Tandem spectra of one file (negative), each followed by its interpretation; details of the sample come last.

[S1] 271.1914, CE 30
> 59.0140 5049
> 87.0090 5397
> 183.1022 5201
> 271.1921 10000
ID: The ion is C15H27O4-. Confidence 0.99. Eluted at 6.8 min.
Fragment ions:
  271.1921 C15H27O4- (precursor)
  183.1022 C10H15O3-
  87.0090 C3H3O3-
  59.0140 C2H3O2-

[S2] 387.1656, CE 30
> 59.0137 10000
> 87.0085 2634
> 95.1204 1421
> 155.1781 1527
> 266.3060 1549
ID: The ion is C18H27O9-. Confidence 0.93. Eluted at 6.8 min.
Fragment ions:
  87.0085 C3H3O3-
  59.0137 C2H3O2-

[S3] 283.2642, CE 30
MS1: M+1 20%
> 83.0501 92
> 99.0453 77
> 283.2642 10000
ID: The ion is C18H35O2-. Likely class: Fatty Acyls. Possibly formed in the source. Confidence 1.00. Eluted at 6.9 min.
Fragment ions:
  283.2642 C18H35O2- (precursor)
  99.0453 C5H7O2-
  83.0501 C5H7O-

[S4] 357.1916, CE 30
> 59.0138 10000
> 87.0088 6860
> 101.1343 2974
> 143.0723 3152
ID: The ion is C18H29O7-. Confidence 0.93. Eluted at 6.9 min.
Fragment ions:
  143.0723 C7H11O3-
  101.1343 C7H17-
  87.0088 C3H3O3-
  59.0138 C2H3O2-

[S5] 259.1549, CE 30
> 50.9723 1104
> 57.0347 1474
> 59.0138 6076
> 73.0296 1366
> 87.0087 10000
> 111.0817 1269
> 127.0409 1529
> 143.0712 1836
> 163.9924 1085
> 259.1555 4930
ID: The ion is C13H23O5-. Confidence 1.00. Eluted at 6.9 min.
Fragment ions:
  259.1555 C13H23O5- (precursor)
  143.0712 C7H11O3-
  127.0409 C6H7O3-
  111.0817 C7H11O-
  87.0087 C3H3O3-
  73.0296 C3H5O2-
  59.0138 C2H3O2-
  57.0347 C3H5O-

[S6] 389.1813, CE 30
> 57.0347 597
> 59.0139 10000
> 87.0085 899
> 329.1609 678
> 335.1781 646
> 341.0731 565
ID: The ion is C18H29O9-. Confidence 0.99. Eluted at 6.9 min.
Fragment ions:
  329.1609 C16H25O7-
  87.0085 C3H3O3-
  59.0139 C2H3O2-
  57.0347 C3H5O-

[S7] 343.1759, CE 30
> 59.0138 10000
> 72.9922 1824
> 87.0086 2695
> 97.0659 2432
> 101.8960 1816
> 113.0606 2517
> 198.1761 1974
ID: The ion is C17H27O7-. Confidence 0.98. Eluted at 6.9 min.
Fragment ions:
  113.0606 C6H9O2-
  97.0659 C6H9O-
  87.0086 C3H3O3-
  72.9922 C2HO3-
  59.0138 C2H3O2-

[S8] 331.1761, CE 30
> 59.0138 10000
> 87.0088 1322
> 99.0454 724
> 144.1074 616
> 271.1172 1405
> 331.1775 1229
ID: The ion is C16H27O7-. Confidence 0.98. Eluted at 6.9 min.
Fragment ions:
  331.1775 C16H27O7- (precursor)
  99.0454 C5H7O2-
  87.0088 C3H3O3-
  59.0138 C2H3O2-

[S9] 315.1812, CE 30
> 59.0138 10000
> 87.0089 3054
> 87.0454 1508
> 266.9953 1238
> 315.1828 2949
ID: The ion is C16H27O6-. Confidence 0.99. Eluted at 6.9 min.
Fragment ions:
  315.1828 C16H27O6- (precursor)
  87.0454 C4H7O2-
  87.0089 C3H3O3-
  59.0138 C2H3O2-

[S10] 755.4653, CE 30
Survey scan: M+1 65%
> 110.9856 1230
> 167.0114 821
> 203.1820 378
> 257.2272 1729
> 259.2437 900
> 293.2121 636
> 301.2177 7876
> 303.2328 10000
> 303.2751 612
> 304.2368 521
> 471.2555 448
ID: Ion C44H68O8P-, likely [M-H]- of C44H69O8P; structure open. Likely class: Glycerophospholipids. Confidence 1.00. Eluted at 6.9 min.
Fragment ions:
  303.2328 C20H31O2-
  301.2177 C20H29O2-
  293.2121 C18H29O3-
  259.2437 C19H31-
  257.2272 C19H29-
  167.0114 C4H8O5P-
  110.9856 CH4O4P-
Possible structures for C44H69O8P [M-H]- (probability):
  CCC=CCC=CCC=CCC=CCC=CCCCC(=O)OC(COC(=O)CCCC=CCC=CCC=CCC=CCCCCC)COP(=O)(O)OC (in silico) (0.15)
  something else (0.85)

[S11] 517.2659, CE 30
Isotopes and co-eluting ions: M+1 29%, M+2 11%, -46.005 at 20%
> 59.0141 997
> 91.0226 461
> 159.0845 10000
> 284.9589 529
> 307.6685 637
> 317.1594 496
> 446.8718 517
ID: No confident match or formula. Eluted at 6.9 min.

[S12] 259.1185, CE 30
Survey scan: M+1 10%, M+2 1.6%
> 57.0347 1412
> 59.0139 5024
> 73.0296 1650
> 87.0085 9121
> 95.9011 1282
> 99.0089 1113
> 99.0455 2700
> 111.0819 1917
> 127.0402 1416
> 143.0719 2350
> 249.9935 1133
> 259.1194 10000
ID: The ion is C12H19O6-. Confidence 1.00. Eluted at 6.9 min.
Fragment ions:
  259.1194 C12H19O6- (precursor)
  143.0719 C7H11O3-
  127.0402 C6H7O3-
  111.0819 C7H11O-
  99.0455 C5H7O2-
  99.0089 C4H3O3-
  87.0085 C3H3O3-
  73.0296 C3H5O2-
  59.0139 C2H3O2-
  57.0347 C3H5O-

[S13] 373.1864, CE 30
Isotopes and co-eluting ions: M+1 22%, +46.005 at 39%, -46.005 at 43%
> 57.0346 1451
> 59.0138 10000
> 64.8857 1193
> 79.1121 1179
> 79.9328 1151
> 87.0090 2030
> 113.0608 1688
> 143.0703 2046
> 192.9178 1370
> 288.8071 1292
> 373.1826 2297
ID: The ion is C18H29O8-. Confidence 0.98. Eluted at 6.9 min.
Fragment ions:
  373.1826 C18H29O8- (precursor)
  113.0608 C6H9O2-
  87.0090 C3H3O3-
  59.0138 C2H3O2-
  57.0346 C3H5O-

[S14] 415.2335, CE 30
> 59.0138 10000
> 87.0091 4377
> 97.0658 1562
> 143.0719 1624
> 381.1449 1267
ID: The ion is C21H35O8-. Confidence 0.98. Eluted at 6.9 min.
Fragment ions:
  143.0719 C7H11O3-
  97.0658 C6H9O-
  87.0091 C3H3O3-
  59.0138 C2H3O2-

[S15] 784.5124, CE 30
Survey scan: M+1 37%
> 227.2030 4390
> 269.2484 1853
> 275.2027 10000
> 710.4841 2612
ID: Ion C42H75NO10P-, likely [M+CH3COO]- of C40H72NO8P; structure open. Likely class: Glycerophospholipids. Confidence 0.99. Eluted at 6.9 min.
Fragment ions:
  269.2484 C17H33O2-

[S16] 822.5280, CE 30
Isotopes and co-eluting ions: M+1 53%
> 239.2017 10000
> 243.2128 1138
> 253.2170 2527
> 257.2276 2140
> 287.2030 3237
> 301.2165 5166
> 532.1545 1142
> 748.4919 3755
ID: Level 3: PC 35:6 | C43H74NO8P | [M+CH3COO]-. Eluted at 6.9 min.
Fragment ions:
  748.4919 C42H71NO8P-
  301.2165 C20H29O2-
  257.2276 C19H29-
  253.2170 C16H29O2-
  243.2128 C18H27-
  239.2017 C15H27O2-

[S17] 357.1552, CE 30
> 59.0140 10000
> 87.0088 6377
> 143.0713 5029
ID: The ion is C17H25O8-. Confidence 0.96. Eluted at 6.9 min.
Fragment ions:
  143.0713 C7H11O3-
  87.0088 C3H3O3-
  59.0140 C2H3O2-

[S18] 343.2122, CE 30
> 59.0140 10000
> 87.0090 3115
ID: The ion is C18H31O6-. Confidence 0.98. Eluted at 6.9 min.
Fragment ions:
  87.0090 C3H3O3-
  59.0140 C2H3O2-

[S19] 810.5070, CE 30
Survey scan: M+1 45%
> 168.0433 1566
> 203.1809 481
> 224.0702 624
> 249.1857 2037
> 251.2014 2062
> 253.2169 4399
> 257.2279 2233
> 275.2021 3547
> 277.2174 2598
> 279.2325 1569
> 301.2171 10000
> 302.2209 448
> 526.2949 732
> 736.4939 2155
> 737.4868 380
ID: Ion C47H73NO8P-, likely [M-H]- of C47H74NO8P; structure open. Likely class: Glycerophospholipids. Confidence 0.97. Eluted at 6.9 min.
Fragment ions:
  526.2949 C27H45NO7P-
  301.2171 C20H29O2-
  279.2325 C18H31O2-
  277.2174 C18H29O2-
  275.2021 C18H27O2-
  257.2279 C19H29-
  253.2169 C16H29O2-
  251.2014 C16H27O2-
  249.1857 C16H25O2-
  224.0702 C7H15NO5P-
  203.1809 C15H23-
  168.0433 C4H11NO4P-
Possible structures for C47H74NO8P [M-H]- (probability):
  CCC=CCC=CCC=CCC=CCC=CCCCC(=O)OCC(COP(=O)(O)OCCN(C)C)OC(=O)CCCC=CCC=CCC=CCC=CCC=CCC (0.30)
  CCC=CCC=CCC=CCC=CCC=CCC=CCCC(=O)OC(COC(=O)CCCCC=CCC=CCC=CCC=CCC)COP(=O)(O)OCCN(C)C (0.05)
  CCC=CCC=CCC=CCC=CCC=CCC=CCCC(=O)OCC(COP(=O)(O)OCCN(C)C)OC(=O)CCCCC=CCC=CCC=CCC=CCC (0.04)
  something else (0.61)

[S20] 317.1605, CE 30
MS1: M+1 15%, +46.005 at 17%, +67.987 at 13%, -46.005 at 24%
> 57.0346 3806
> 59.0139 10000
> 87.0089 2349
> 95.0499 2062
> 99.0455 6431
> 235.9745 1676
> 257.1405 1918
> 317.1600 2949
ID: Tentative composition C15H25O7-. Confidence 0.84. Eluted at 6.9 min.
Fragment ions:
  317.1600 C15H25O7- (precursor)
  99.0455 C5H7O2-
  95.0499 C6H7O-
  87.0089 C3H3O3-
  59.0139 C2H3O2-
  57.0346 C3H5O-

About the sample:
Mass spectrometer: Thermo Orbitrap ID-X Tribrid
This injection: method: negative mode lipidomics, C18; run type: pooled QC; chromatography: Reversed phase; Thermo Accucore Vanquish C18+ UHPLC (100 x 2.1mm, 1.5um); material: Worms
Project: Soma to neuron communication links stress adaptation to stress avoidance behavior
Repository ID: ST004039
